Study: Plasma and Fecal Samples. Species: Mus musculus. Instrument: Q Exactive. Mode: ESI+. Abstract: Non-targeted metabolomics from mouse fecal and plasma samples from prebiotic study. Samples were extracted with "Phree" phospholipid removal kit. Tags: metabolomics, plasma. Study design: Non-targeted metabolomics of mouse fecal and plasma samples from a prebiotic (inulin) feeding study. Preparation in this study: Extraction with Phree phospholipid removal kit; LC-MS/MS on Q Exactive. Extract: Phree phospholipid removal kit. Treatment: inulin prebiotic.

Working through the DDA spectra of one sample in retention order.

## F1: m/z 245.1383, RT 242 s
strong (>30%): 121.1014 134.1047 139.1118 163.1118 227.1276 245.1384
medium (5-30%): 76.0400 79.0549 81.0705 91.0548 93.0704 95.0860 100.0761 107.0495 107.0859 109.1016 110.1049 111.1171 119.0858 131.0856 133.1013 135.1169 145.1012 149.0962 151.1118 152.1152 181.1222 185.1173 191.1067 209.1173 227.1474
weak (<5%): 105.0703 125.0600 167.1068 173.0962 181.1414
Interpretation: Likely formula C12H20O5 ([M+H]+, ion C12H21O5+). Estimated probability 0.90.
Candidates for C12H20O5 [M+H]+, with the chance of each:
  Pandangolide 1a, CC1CCCCCC(O)C(=O)C(O)CC(=O)O1 (6%)
  6-[5-(carboxymethyl)oxolan-2-yl]hexanoic acid, O=C(O)CCCCCC1CCC(CC(=O)O)O1 (5%)
  O=C(O)CCCCCCCC1OC(=O)CC1O (3%)
  other (86%)
Annotated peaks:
  79.0549 = C6H7+ (C6H14O5 lost)
  81.0705 = C6H9+ (C6H12O5 lost)
  91.0548 = C7H7+ (C5H14O5 lost)
  93.0704 = C7H9+ (C5H12O5 lost)
  95.0860 = C7H11+ (C5H10O5 lost)
  105.0703 = C8H9+ (C4H12O5 lost)
  107.0495 = C7H7O+ (C5H14O4 lost)
  107.0859 = C8H11+ (C4H10O5 lost)
  109.1016 = C8H13+ (C4H8O5 lost)
  111.1171 = C8H15+ (C4H6O5 lost)
  119.0858 = C9H11+ (C3H10O5 lost)
  121.1014 = C9H13+ (C3H8O5 lost)
  125.0600 = C7H9O2+ (C5H12O3 lost)
  131.0856 = C10H11+ (C2H10O5 lost)
  133.1013 = C10H13+ (C2H8O5 lost)
  135.1169 = C10H15+ (C2H6O5 lost)
  139.1118 = C9H15O+ (C3H6O4 lost)
  145.1012 = C11H13+ (CH8O5 lost)
  149.0962 = C10H13O+ (C2H8O4 lost)
  151.1118 = C10H15O+ (C2H6O4 lost)
  163.1118 = C11H15O+ (CH6O4 lost)
  167.1068 = C10H15O2+ (C2H6O3 lost)
  173.0962 = C12H13O+ (H8O4 lost)
  181.1222 = C11H17O2+ (CH2O2 + H2O lost)
  185.1173 = C10H17O3+ (C2H4O2 lost)
  191.1067 = C12H15O2+ (3 H2O lost)
  209.1173 = C12H17O3+ (2 H2O lost)
  227.1276 = C12H19O4+ (H2O lost)
  245.1384 = C12H21O5+ precursor

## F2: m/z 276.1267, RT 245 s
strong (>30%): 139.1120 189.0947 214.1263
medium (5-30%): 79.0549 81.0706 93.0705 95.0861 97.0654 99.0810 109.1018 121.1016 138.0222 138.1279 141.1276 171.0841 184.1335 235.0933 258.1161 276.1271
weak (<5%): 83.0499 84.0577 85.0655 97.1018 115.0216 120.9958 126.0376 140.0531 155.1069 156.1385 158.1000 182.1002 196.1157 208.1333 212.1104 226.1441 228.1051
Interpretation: The ion is C12H22NO4S+. Likely class: Carboxylic acids and derivatives. Estimated probability 0.97.
Annotated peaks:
  79.0549 = C6H7+ (C6H15NO4S lost)
  81.0706 = C6H9+ (C6H13NO4S lost)
  83.0499 = C5H7O+ (C7H15NO3S lost)
  93.0705 = C7H9+ (C5H13NO4S lost)
  95.0861 = C7H11+ (C5H11NO4S lost)
  97.0654 = C6H9O+ (C6H13NO3S lost)
  97.1018 = C7H13+ (C5H9NO4S lost)
  99.0810 = C6H11O+ (C6H11NO3S lost)
  109.1018 = C8H13+ (C4H9NO4S lost)
  121.1016 = C9H13+ (C3H9NO4S lost)
  138.0222 = C3H8NO3S+ (C9H14O lost)
  138.1279 = C9H16N+ (C3H6O4S lost)
  139.1120 = C9H15O+ (C3H7NO3S lost)
  141.1276 = C9H17O+ (C3H5NO3S lost)
  156.1385 = C9H18NO+ (C3H4O3S lost)
  171.0841 = C9H15OS+ (C3H7NO3 lost)
  184.1335 = C10H18NO2+ (C2H4O2S lost)
  189.0947 = C9H17O2S+ (C3H5NO2 lost)
  208.1333 = C12H18NO2+ (H4O2S lost)
  214.1263 = C11H20NOS+ (CH2O3 lost)
  258.1161 = C12H20NO3S+ (H2O lost)
  276.1271 = C12H22NO4S+ precursor

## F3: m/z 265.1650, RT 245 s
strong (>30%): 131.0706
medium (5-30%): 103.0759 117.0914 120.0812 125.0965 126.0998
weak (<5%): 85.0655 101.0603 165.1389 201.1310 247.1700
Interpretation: Likely formula C12H24O6 ([M+H]+, ion C12H25O6+). Estimated probability 0.91.
Candidates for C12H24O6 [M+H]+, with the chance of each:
  2-[2-(2-hydroxypropoxy)propoxy]propyl 2-hydroxypropanoate, CC(O)COC(C)COC(C)COC(=O)C(C)O (8%)
  18-Crown-6, C1COCCOCCOCCOCCOCCO1 (3%)
  other (89%)
Annotated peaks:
  103.0759 = C5H11O2+ (C7H14O4 lost)
  117.0914 = C6H13O2+ (C6H12O4 lost)
  125.0965 = C8H13O+ (C4H12O5 lost)
  131.0706 = C6H11O3+ (C6H14O3 lost)

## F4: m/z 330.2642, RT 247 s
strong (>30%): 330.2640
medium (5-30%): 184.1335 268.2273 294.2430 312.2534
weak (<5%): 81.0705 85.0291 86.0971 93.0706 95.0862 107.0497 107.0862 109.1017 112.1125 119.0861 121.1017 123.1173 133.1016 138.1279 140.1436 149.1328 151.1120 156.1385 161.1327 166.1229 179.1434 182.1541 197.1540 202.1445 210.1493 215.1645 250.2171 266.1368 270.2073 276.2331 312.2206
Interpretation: Likely formula C18H35NO4 ([M+H]+, ion C18H36NO4+). Estimated probability 0.78.
Annotated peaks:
  81.0705 = C6H9+
  85.0291 = C4H5O2+
  86.0971 = C5H12N+
  93.0706 = C7H9+
  95.0862 = C7H11+
  109.1017 = C8H13+
  133.1016 = C10H13+ (C8H23NO4 lost)
  138.1279 = C9H16N+ (C9H20O4 lost)
  149.1328 = C11H17+ (C7H19NO4 lost)
  156.1385 = C9H18NO+ (C9H18O3 lost)
  161.1327 = C12H17+ (C6H19NO4 lost)
  166.1229 = C10H16NO+ (C8H20O3 lost)
  179.1434 = C12H19O+ (C6H17NO3 lost)
  182.1541 = C11H20NO+ (C7H16O3 lost)
  184.1335 = C10H18NO2+ (C8H18O2 lost)
  197.1540 = C12H21O2+ (C6H15NO2 lost)
  202.1445 = C10H20NO3+ (C8H16O lost)
  215.1645 = C12H23O3+ (C6H13NO lost)
  250.2171 = C16H28NO+ (C2H8O3 lost)
  268.2273 = C16H30NO2+ (C2H6O2 lost)
  270.2073 = C15H28NO3+ (C3H8O lost)
  276.2331 = C18H30NO+ (3 H2O lost)
  294.2430 = C18H32NO2+ (2 H2O lost)
  312.2534 = C18H34NO3+ (H2O lost)
  330.2640 = C18H36NO4+ precursor

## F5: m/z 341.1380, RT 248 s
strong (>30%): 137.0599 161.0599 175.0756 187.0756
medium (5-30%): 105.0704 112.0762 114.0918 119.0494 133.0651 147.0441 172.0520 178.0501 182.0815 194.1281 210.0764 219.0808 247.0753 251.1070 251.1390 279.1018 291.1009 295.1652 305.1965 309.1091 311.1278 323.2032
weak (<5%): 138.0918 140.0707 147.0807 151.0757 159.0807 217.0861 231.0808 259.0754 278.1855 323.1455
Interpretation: The ion is C20H21O5+. Estimated probability 1.00.
Annotated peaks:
  105.0704 = C8H9+
  119.0494 = C8H7O+
  133.0651 = C9H9O+
  137.0599 = C8H9O2+
  147.0441 = C9H7O2+ (C11H14O3 lost)
  147.0807 = C10H11O+ (C10H10O4 lost)
  159.0807 = C11H11O+ (C9H10O4 lost)
  161.0599 = C10H9O2+ (C10H12O3 lost)
  175.0756 = C11H11O2+ (C9H10O3 lost)
  187.0756 = C12H11O2+ (C8H10O3 lost)
  217.0861 = C13H13O3+ (C7H8O2 lost)
  219.0808 = C16H11O+ (C4H10O4 lost)
  231.0808 = C17H11O+ (C3H10O4 lost)
  247.0753 = C17H11O2+ (C3H10O3 lost)
  251.1070 = C17H15O2+ (C3H6O3 lost)
  279.1018 = C18H15O3+ (C2H6O2 lost)
  291.1009 = C19H15O3+ (CH6O2 lost)
  311.1278 = C19H19O4+ (CH2O lost)

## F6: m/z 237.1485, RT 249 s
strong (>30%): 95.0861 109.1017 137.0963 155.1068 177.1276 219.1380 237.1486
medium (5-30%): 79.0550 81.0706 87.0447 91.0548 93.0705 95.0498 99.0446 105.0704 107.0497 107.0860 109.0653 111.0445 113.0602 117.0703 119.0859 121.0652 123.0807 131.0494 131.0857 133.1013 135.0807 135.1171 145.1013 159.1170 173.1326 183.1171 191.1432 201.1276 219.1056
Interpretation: The ion is C14H21O3+. Estimated probability 1.00.
Annotated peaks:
  79.0550 = C6H7+ (C8H14O3 lost)
  81.0706 = C6H9+ (C8H12O3 lost)
  87.0447 = C4H7O2+ (C10H14O lost)
  91.0548 = C7H7+ (C7H14O3 lost)
  93.0705 = C7H9+ (C7H12O3 lost)
  95.0498 = C6H7O+ (C8H14O2 lost)
  95.0861 = C7H11+ (C7H10O3 lost)
  99.0446 = C5H7O2+ (C9H14O lost)
  105.0704 = C8H9+ (C6H12O3 lost)
  107.0497 = C7H7O+ (C7H14O2 lost)
  107.0860 = C8H11+ (C6H10O3 lost)
  109.0653 = C7H9O+ (C7H12O2 lost)
  109.1017 = C8H13+ (C6H8O3 lost)
  111.0445 = C6H7O2+ (C8H14O lost)
  113.0602 = C6H9O2+ (C8H12O lost)
  117.0703 = C9H9+ (C5H12O3 lost)
  119.0859 = C9H11+ (C5H10O3 lost)
  121.0652 = C8H9O+ (C6H12O2 lost)
  123.0807 = C8H11O+ (C6H10O2 lost)
  131.0857 = C10H11+ (C4H10O3 lost)
  133.1013 = C10H13+ (C4H8O3 lost)
  135.0807 = C9H11O+ (C5H10O2 lost)
  135.1171 = C10H15+ (C4H6O3 lost)
  137.0963 = C9H13O+ (C5H8O2 lost)
  145.1013 = C11H13+ (C3H8O3 lost)
  155.1068 = C9H15O2+ (C5H6O lost)
  159.1170 = C12H15+ (C2H6O3 lost)
  173.1326 = C13H17+ (CH2O2 + H2O lost)
  177.1276 = C12H17O+ (C2H4O2 lost)
  183.1171 = C14H15+ (3 H2O lost)
  191.1432 = C13H19O+ (CH2O2 lost)
  201.1276 = C14H17O+ (2 H2O lost)
  219.1380 = C14H19O2+ (H2O lost)
  237.1486 = C14H21O3+ precursor

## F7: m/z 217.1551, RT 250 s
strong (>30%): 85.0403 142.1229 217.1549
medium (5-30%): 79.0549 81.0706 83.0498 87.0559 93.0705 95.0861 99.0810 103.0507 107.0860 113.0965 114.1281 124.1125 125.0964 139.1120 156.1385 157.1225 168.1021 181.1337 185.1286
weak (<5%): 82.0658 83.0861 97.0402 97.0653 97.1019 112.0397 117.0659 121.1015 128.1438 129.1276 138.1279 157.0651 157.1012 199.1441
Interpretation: Tentative composition C10H21N2O3+. Estimated probability 0.81.
Annotated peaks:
  79.0549 = C6H7+ (C4H14N2O3 lost)
  81.0706 = C6H9+ (C4H12N2O3 lost)
  83.0498 = C5H7O+ (C5H14N2O2 lost)
  83.0861 = C6H11+ (C4H10N2O3 lost)
  85.0403 = C3H5N2O+ (C7H16O2 lost)
  87.0559 = C3H7N2O+ (C7H14O2 lost)
  93.0705 = C7H9+ (C3H12N2O3 lost)
  95.0861 = C7H11+ (C3H10N2O3 lost)
  97.1019 = C7H13+ (C3H8N2O3 lost)
  99.0810 = C6H11O+ (C4H10N2O2 lost)
  103.0507 = C3H7N2O2+ (C7H14O lost)
  107.0860 = C8H11+ (C2H10N2O3 lost)
  113.0965 = C7H13O+ (C3H8N2O2 lost)
  114.1281 = C7H16N+ (C3H5NO3 lost)
  117.0659 = C4H9N2O2+ (C6H12O lost)
  121.1015 = C9H13+ (CH8N2O3 lost)
  124.1125 = C8H14N+ (C2H7NO3 lost)
  125.0964 = C8H13O+ (C2H8N2O2 lost)
  128.1438 = C8H18N+ (C2H3NO3 lost)
  129.1276 = C8H17O+ (C2H4N2O2 lost)
  138.1279 = C9H16N+ (CH5NO3 lost)
  139.1120 = C9H15O+ (CH6N2O2 lost)
  142.1229 = C8H16NO+ (C2H5NO2 lost)
  156.1385 = C9H18NO+ (CH3NO2 lost)
  157.1225 = C9H17O2+ (CH4N2O lost)
  168.1021 = C9H14NO2+ (CH7NO lost)
  181.1337 = C10H17N2O+ (2 H2O lost)
  185.1286 = C9H17N2O2+ (CH4O lost)
  199.1441 = C10H19N2O2+ (H2O lost)
  217.1549 = C10H21N2O3+ precursor

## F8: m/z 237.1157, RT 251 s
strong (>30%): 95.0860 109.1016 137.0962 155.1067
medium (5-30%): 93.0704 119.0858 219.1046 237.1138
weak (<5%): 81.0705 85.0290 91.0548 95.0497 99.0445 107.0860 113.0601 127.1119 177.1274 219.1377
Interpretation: Likely formula C10H20O4S ([M+H]+, ion C10H21O4S+). Likely class: Hydroxy acids and derivatives. Estimated probability 0.92.
Candidates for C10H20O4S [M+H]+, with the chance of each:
  C[S+]([O-])CCCCCCC(O)CC(=O)O (in silico) (7%)
  C[S+]([O-])CCCCCC(O)CCC(=O)O (in silico) (4%)
  other (89%)
Annotated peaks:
  93.0704 = C7H9+ (C3H12O4S lost)
  95.0860 = C7H11+ (C3H10O4S lost)
  109.1016 = C8H13+ (C2H8O4S lost)
  119.0858 = C9H11+ (CH10O4S lost)
  137.0962 = C9H13O+ (CH8O3S lost)
  155.1067 = C9H15O2+ (CH6O2S lost)
  219.1046 = C10H19O3S+ (H2O lost)
  237.1138 = C10H21O4S+ precursor

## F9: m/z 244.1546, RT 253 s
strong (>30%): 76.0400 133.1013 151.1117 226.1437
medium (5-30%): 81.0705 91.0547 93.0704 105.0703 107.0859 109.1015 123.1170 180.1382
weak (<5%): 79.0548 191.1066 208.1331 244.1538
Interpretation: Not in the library, but it fragments like 3-hydroxynonanoyl glycine (CCCCCCC(O)CC(=O)NCC(=O)O) offset by +12.0000 = +C. So [M+H]+ of C12H21NO4. Treat the relationship as a lead only.
Annotated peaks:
  76.0400 = C2H6NO2+ (C10H16O2 lost)
  79.0548 = C6H7+ (C6H15NO4 lost)
  81.0705 = C6H9+ (C6H13NO4 lost)
  91.0547 = C7H7+ (C5H15NO4 lost)
  93.0704 = C7H9+ (C5H13NO4 lost)
  105.0703 = C8H9+ (C4H13NO4 lost)
  107.0859 = C8H11+ (C4H11NO4 lost)
  109.1015 = C8H13+ (C4H9NO4 lost)
  123.1170 = C9H15+ (C3H7NO4 lost)
  133.1013 = C10H13+ (C2H9NO4 lost)
  151.1117 = C10H15O+ (C2H7NO3 lost)
  180.1382 = C11H18NO+ (CH2O2 + H2O lost)
  208.1331 = C12H18NO2+ (2 H2O lost)
  226.1437 = C12H20NO3+ (H2O lost)
  244.1538 = C12H22NO4+ precursor

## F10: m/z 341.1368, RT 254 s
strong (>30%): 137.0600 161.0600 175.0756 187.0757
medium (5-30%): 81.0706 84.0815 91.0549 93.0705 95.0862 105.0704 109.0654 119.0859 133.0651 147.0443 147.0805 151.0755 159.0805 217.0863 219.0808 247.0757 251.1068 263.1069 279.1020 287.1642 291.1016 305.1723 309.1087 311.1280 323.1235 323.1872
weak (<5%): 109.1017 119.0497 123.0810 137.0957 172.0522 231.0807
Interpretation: The ion is C20H21O5+. Estimated probability 1.00.
Annotated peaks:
  81.0706 = C6H9+
  91.0549 = C7H7+
  93.0705 = C7H9+
  95.0862 = C7H11+
  105.0704 = C8H9+
  109.0654 = C7H9O+
  109.1017 = C8H13+
  119.0497 = C8H7O+
  119.0859 = C9H11+
  123.0810 = C8H11O+
  133.0651 = C9H9O+
  137.0600 = C8H9O2+
  137.0957 = C9H13O+
  147.0443 = C9H7O2+ (C11H14O3 lost)
  147.0805 = C10H11O+ (C10H10O4 lost)
  151.0755 = C9H11O2+ (C11H10O3 lost)
  159.0805 = C11H11O+ (C9H10O4 lost)
  161.0600 = C10H9O2+ (C10H12O3 lost)
  175.0756 = C11H11O2+ (C9H10O3 lost)
  187.0757 = C12H11O2+ (C8H10O3 lost)
  217.0863 = C13H13O3+ (C7H8O2 lost)
  219.0808 = C16H11O+ (C4H10O4 lost)
  231.0807 = C17H11O+ (C3H10O4 lost)
  247.0757 = C17H11O2+ (C3H10O3 lost)
  251.1068 = C17H15O2+ (C3H6O3 lost)
  263.1069 = C18H15O2+ (C2H6O3 lost)
  279.1020 = C18H15O3+ (C2H6O2 lost)
  291.1016 = C19H15O3+ (CH6O2 lost)
  311.1280 = C19H19O4+ (CH2O lost)

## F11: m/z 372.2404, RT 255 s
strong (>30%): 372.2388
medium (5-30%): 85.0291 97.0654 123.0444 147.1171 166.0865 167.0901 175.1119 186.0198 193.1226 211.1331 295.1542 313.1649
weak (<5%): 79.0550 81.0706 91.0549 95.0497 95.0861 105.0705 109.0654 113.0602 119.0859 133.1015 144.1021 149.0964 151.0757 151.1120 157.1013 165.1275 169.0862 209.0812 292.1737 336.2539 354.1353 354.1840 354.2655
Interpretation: Fragments are those of a acylcarnitine. Mass fits CAR 12:2;O2, C19H33NO6, as [M+H]+.
Annotated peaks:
  79.0550 = C6H7+
  81.0706 = C6H9+
  85.0291 = C4H5O2+
  91.0549 = C7H7+
  95.0497 = C6H7O+
  95.0861 = C7H11+
  97.0654 = C6H9O+
  105.0705 = C8H9+
  109.0654 = C7H9O+
  113.0602 = C6H9O2+
  119.0859 = C9H11+
  123.0444 = C7H7O2+
  133.1015 = C10H13+
  144.1021 = C7H14NO2+
  147.1171 = C11H15+
  149.0964 = C10H13O+
  151.0757 = C9H11O2+
  151.1120 = C10H15O+
  157.1013 = C12H13+
  165.1275 = C11H17O+
  166.0865 = C9H12NO2+
  169.0862 = C9H13O3+
  175.1119 = C12H15O+ (C7H19NO5 lost)
  193.1226 = C12H17O2+ (C7H17NO4 lost)
  211.1331 = C12H19O3+ (C7H15NO3 lost)
  295.1542 = C16H23O5+ (C3H11NO lost)
  313.1649 = C16H25O6+ (C3H9N lost)
  372.2388 = C19H34NO6+ precursor

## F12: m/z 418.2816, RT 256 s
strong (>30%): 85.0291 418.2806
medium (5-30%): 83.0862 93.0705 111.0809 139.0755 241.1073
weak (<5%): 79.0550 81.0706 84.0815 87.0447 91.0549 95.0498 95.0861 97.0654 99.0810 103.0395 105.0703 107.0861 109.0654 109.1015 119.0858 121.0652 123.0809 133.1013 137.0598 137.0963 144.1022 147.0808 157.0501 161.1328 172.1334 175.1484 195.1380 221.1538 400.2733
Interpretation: The ion is C21H40NO7+. Likely class: Fatty Acyls. Estimated probability 0.93.
Annotated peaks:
  79.0550 = C6H7+
  81.0706 = C6H9+
  83.0862 = C6H11+
  85.0291 = C4H5O2+
  93.0705 = C7H9+
  95.0498 = C6H7O+
  95.0861 = C7H11+
  97.0654 = C6H9O+
  99.0810 = C6H11O+
  111.0809 = C7H11O+
  119.0858 = C9H11+
  121.0652 = C8H9O+
  137.0598 = C8H9O2+
  139.0755 = C8H11O2+
  144.1022 = C7H14NO2+
  221.1538 = C14H21O2+ (C7H19NO5 lost)
  418.2806 = C21H40NO7+ precursor

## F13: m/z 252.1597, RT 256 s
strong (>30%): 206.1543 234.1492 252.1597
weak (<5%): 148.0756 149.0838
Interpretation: Likely formula C14H21NO3 ([M+H]+, ion C14H22NO3+). Estimated probability 0.93.
Candidates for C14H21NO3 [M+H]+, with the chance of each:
  CC(C)CC(NCCc1ccc(O)cc1)C(=O)O (10%)
  8-(5-hydroxy-6-methyl-2-pyridinyl)octanoic acid, Cc1nc(CCCCCCCC(=O)O)ccc1O (6%)
  2-[(2-hydroxy-2-phenylethyl)amino]-4-methylpentanoic acid, CC(C)CC(NCC(O)c1ccccc1)C(=O)O (5%)
  other (79%)
Annotated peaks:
  206.1543 = C13H20NO+ (CH2O2 lost)
  234.1492 = C14H20NO2+ (H2O lost)
  252.1597 = C14H22NO3+ precursor

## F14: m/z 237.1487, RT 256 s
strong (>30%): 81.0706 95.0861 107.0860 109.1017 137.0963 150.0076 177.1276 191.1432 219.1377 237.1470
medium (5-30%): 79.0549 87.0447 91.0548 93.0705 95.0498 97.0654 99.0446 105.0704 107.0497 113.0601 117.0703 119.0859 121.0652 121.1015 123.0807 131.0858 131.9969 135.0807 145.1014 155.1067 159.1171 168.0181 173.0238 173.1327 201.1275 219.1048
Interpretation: The ion is C14H21O3+. Estimated probability 1.00.
Annotated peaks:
  79.0549 = C6H7+ (C8H14O3 lost)
  81.0706 = C6H9+ (C8H12O3 lost)
  87.0447 = C4H7O2+ (C10H14O lost)
  91.0548 = C7H7+ (C7H14O3 lost)
  93.0705 = C7H9+ (C7H12O3 lost)
  95.0498 = C6H7O+ (C8H14O2 lost)
  95.0861 = C7H11+ (C7H10O3 lost)
  97.0654 = C6H9O+ (C8H12O2 lost)
  99.0446 = C5H7O2+ (C9H14O lost)
  105.0704 = C8H9+ (C6H12O3 lost)
  107.0497 = C7H7O+ (C7H14O2 lost)
  107.0860 = C8H11+ (C6H10O3 lost)
  109.1017 = C8H13+ (C6H8O3 lost)
  113.0601 = C6H9O2+ (C8H12O lost)
  117.0703 = C9H9+ (C5H12O3 lost)
  119.0859 = C9H11+ (C5H10O3 lost)
  121.0652 = C8H9O+ (C6H12O2 lost)
  121.1015 = C9H13+ (C5H8O3 lost)
  123.0807 = C8H11O+ (C6H10O2 lost)
  131.0858 = C10H11+ (C4H10O3 lost)
  135.0807 = C9H11O+ (C5H10O2 lost)
  137.0963 = C9H13O+ (C5H8O2 lost)
  145.1014 = C11H13+ (C3H8O3 lost)
  155.1067 = C9H15O2+ (C5H6O lost)
  159.1171 = C12H15+ (C2H6O3 lost)
  173.1327 = C13H17+ (CH2O2 + H2O lost)
  177.1276 = C12H17O+ (C2H4O2 lost)
  191.1432 = C13H19O+ (CH2O2 lost)
  201.1275 = C14H17O+ (2 H2O lost)
  219.1377 = C14H19O2+ (H2O lost)
  237.1470 = C14H21O3+ precursor

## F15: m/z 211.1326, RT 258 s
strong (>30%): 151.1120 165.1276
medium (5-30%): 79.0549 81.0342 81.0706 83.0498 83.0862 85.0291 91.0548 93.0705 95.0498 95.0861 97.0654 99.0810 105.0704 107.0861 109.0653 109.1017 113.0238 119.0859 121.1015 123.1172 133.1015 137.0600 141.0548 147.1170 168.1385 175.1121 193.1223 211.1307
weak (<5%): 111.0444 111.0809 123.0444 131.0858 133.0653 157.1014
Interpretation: The ion is C12H19O3+. Estimated probability 1.00.
Annotated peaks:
  79.0549 = C6H7+ (C6H12O3 lost)
  81.0342 = C5H5O+ (C7H14O2 lost)
  81.0706 = C6H9+ (C6H10O3 lost)
  83.0498 = C5H7O+ (C7H12O2 lost)
  83.0862 = C6H11+ (C6H8O3 lost)
  85.0291 = C4H5O2+ (C8H14O lost)
  91.0548 = C7H7+ (C5H12O3 lost)
  93.0705 = C7H9+ (C5H10O3 lost)
  95.0498 = C6H7O+ (C6H12O2 lost)
  95.0861 = C7H11+ (C5H8O3 lost)
  97.0654 = C6H9O+ (C6H10O2 lost)
  99.0810 = C6H11O+ (C6H8O2 lost)
  105.0704 = C8H9+ (C4H10O3 lost)
  107.0861 = C8H11+ (C4H8O3 lost)
  109.0653 = C7H9O+ (C5H10O2 lost)
  109.1017 = C8H13+ (C4H6O3 lost)
  111.0809 = C7H11O+ (C5H8O2 lost)
  113.0238 = C5H5O3+ (C7H14 lost)
  119.0859 = C9H11+ (C3H8O3 lost)
  121.1015 = C9H13+ (C3H6O3 lost)
  123.0444 = C7H7O2+ (C5H12O lost)
  123.1172 = C9H15+ (C3H4O3 lost)
  131.0858 = C10H11+ (C2H8O3 lost)
  133.1015 = C10H13+ (C2H6O3 lost)
  137.0600 = C8H9O2+ (C4H10O lost)
  141.0548 = C7H9O3+ (C5H10 lost)
  147.1170 = C11H15+ (CH2O2 + H2O lost)
  151.1120 = C10H15O+ (C2H4O2 lost)
  157.1014 = C12H13+ (3 H2O lost)
  165.1276 = C11H17O+ (CH2O2 lost)
  175.1121 = C12H15O+ (2 H2O lost)
  193.1223 = C12H17O2+ (H2O lost)

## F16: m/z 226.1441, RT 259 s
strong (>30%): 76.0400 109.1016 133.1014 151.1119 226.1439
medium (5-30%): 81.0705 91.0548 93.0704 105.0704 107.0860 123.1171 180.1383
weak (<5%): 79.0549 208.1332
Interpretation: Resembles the [M+H-H2O]+ spectrum of 3-hydroxynonanoyl glycine (CCCCCCC(O)CC(=O)NCC(=O)O, m/z 214.1438); the precursor differs by +C. Ion formula C12H20NO3+. The link is tentative.
Annotated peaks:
  76.0400 = C2H6NO2+ (C10H14O lost)
  79.0549 = C6H7+ (C6H13NO3 lost)
  81.0705 = C6H9+ (C6H11NO3 lost)
  91.0548 = C7H7+ (C5H13NO3 lost)
  93.0704 = C7H9+ (C5H11NO3 lost)
  105.0704 = C8H9+ (C4H11NO3 lost)
  107.0860 = C8H11+ (C4H9NO3 lost)
  109.1016 = C8H13+ (C4H7NO3 lost)
  123.1171 = C9H15+ (C3H5NO3 lost)
  133.1014 = C10H13+ (C2H7NO3 lost)
  151.1119 = C10H15O+ (C2H5NO2 lost)
  180.1383 = C11H18NO+ (CH2O2 lost)
  208.1332 = C12H18NO2+ (H2O lost)
  226.1439 = C12H20NO3+ precursor

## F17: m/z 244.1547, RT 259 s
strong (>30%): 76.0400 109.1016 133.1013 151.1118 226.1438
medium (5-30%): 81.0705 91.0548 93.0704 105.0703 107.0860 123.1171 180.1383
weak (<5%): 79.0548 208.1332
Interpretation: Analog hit: 3-hydroxynonanoyl glycine | CCCCCCC(O)CC(=O)NCC(=O)O | [M+H]+ | delta +12.0000 | +C. That gives C12H21NO4 ([M+H]+). Treat the relationship as a lead only.
Annotated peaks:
  76.0400 = C2H6NO2+ (C10H16O2 lost)
  79.0548 = C6H7+ (C6H15NO4 lost)
  81.0705 = C6H9+ (C6H13NO4 lost)
  91.0548 = C7H7+ (C5H15NO4 lost)
  93.0704 = C7H9+ (C5H13NO4 lost)
  105.0703 = C8H9+ (C4H13NO4 lost)
  107.0860 = C8H11+ (C4H11NO4 lost)
  109.1016 = C8H13+ (C4H9NO4 lost)
  123.1171 = C9H15+ (C3H7NO4 lost)
  133.1013 = C10H13+ (C2H9NO4 lost)
  151.1118 = C10H15O+ (C2H7NO3 lost)
  180.1383 = C11H18NO+ (CH2O2 + H2O lost)
  208.1332 = C12H18NO2+ (2 H2O lost)
  226.1438 = C12H20NO3+ (H2O lost)

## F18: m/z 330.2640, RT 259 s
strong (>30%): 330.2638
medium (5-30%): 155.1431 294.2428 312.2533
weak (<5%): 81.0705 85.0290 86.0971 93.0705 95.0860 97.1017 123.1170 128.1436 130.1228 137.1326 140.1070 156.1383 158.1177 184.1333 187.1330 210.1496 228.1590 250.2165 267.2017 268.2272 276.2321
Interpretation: Likely formula C18H35NO4 ([M+H]+, ion C18H36NO4+). Estimated probability 0.85.
Annotated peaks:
  81.0705 = C6H9+
  85.0290 = C4H5O2+
  95.0860 = C7H11+
  97.1017 = C7H13+
  123.1170 = C9H15+
  130.1228 = C7H16NO+
  137.1326 = C10H17+ (C8H19NO4 lost)
  140.1070 = C8H14NO+ (C10H22O3 lost)
  155.1431 = C10H19O+ (C8H17NO3 lost)
  158.1177 = C8H16NO2+ (C10H20O2 lost)
  187.1330 = C10H19O3+ (C8H17NO lost)
  268.2272 = C16H30NO2+ (C2H6O2 lost)
  276.2321 = C18H30NO+ (3 H2O lost)
  294.2428 = C18H32NO2+ (2 H2O lost)
  312.2533 = C18H34NO3+ (H2O lost)
  330.2638 = C18H36NO4+ precursor
